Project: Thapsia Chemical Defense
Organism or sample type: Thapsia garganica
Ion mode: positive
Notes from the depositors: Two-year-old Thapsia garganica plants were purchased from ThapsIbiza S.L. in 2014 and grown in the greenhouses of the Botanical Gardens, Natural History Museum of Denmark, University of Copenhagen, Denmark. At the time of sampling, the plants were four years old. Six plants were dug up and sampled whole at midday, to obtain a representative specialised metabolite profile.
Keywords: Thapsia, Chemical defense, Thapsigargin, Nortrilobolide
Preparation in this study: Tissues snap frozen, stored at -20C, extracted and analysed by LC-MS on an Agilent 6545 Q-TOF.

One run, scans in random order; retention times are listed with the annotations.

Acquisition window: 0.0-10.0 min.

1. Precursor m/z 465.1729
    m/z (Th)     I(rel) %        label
    104.0540            3
    171.0813            2
    185.0916            3
    197.0940            7 C12H14NaO+
    203.0518           25 C6H12NaO6+
    241.1214            8  C16H17O2+
    271.0793            2
    282.9223            4
    285.1101           19 C15H18NaO4+
    287.1229            3 C15H20NaO4+
    313.9474            4
    365.1263            3
    447.0860            3
    465.1733          100 C21H30NaO10+ (precursor)
Call: C21H30NaO10+; most likely C21H30O10 as [M+Na]+. No structure assigned. Estimated probability 0.92. Observed at 0.9 min.

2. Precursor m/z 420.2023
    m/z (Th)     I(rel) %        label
    155.0855           53    C12H11+
    167.0854           48    C13H11+
    169.1006           77    C13H13+
    179.0849           34    C14H11+
    181.1007           48    C14H13+
    182.1091           47   C14H14+•
    183.1163           59    C14H15+
    194.1086           29   C15H14+•
    195.0804           36   C14H11O+
    195.1165           79    C15H15+
    197.1323           33    C15H17+
    209.1324          100    C16H17+
    223.1112           36   C16H15O+
    237.1273           66   C17H17O+
Call: C22H30NO7+; most likely C22H26O7 as [M+NH4]+. No structure assigned. Estimated probability 0.93. Observed at 2.3 min.
Chance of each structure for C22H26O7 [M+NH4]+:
  0.06 C=C1CC23CC1CCC2C12OC(=O)C(C)(C4OC4C1OC(C)=O)C2C3C(=O)OC
  0.06 C=C1CC23CC1(OC(C)=O)CCC2C12CCC(=O)C(C)(C(=O)O1)C2C3C(=O)OC
  0.88 something else

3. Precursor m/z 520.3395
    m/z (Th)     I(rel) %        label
     55.0537            2
     60.0803           23    C3H10N+
     67.0538            3
     69.0699            3
     71.0726            3
     81.0698            2
     86.0962           47    C5H12N+
     98.9836            3
    104.1068           75   C5H14NO+
    118.0849            2
    124.9997           26   C2H6O4P+
    166.0622            8 C5H13NO3P+
    184.0734          100 C5H15NO4P+
    184.1417            4
Call: Lipid: LPC 18:2 (C26H50NO7P, [M+H]+). Observed at 2.3 min.

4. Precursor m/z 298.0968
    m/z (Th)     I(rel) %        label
     75.0256            2     C3H7S+
     97.0267            2
    136.0615          100 C5H6N5+ protonated adenine
    136.1184            3
    145.0296            2
    145.0505            3
    163.0425            3 C6H11O3S+ from *C1OC(CSC)C(O)C1O
    170.0014            2
    183.0668            2
    251.1402            2
    298.0977           29 C11H16N5O3S+ (precursor)
Call: C11H15N5O3S, seen as [M+H]+. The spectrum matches 5'-methylthioadenosine, CSCC1OC(n2cnc3c(N)ncnc32)C(O)C1O (MSI level 2). Observed at 0.7 min.

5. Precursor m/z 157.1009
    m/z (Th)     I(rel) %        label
     41.0388            7      C3H5+
     56.9636           30
     56.9838            3
     57.0035            2
     82.0723            8
    115.0544           72 C9H7+ loss of C3H6
    115.9725            3
    141.0701          100 C11H9+ loss of CH4
    141.1352            3
    141.1436            3
    142.0771           10
Call: The ion is C12H13+. Estimated probability 1.00. Observed at 1.5 min.

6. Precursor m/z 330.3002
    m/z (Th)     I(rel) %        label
     41.0375           19      C3H5+
     43.0173           60     C2H3O+
     43.0538           56      C3H7+
     44.0481           21     C2H6N+
     45.0321           12
     57.0693           52      C4H9+
     66.0415            9
     67.0420            8
     70.0643           27     C4H8N+
     87.0441          100    C4H7O2+
     88.0755           75   C4H10NO+
     98.0587           13    C5H8NO+
    100.0737            9
    112.0836            9
Call: C19H40NO3+; most likely C19H39NO3 as [M+H]+. No structure assigned. Estimated probability 0.93. Observed at 1.7 min.
Chance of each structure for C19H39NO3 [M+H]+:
  0.11 CCCCCCCCCCCCCN(CCO)CCOC(C)=O (in silico)
  0.89 something else

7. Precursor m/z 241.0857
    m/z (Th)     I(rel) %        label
     77.0383            9 C6H5+ phenyl
    105.0330           12 C7H5O+ benzoyl
    127.0535            5     C10H7+
    151.0536           16 C12H7+ loss of C3H6O3
    152.0616          100    C12H8+•
    153.0695           29 C12H9+ loss of C3H4O3
    209.0596            5 C14H9O2+ loss of CH4O
Call: [M+H]+, C15H12O3, COC(=O)c1ccccc1C(=O)c1ccccc1, Methyl 2-benzoylbenzoate [level 2]. Observed at 2.2 min.
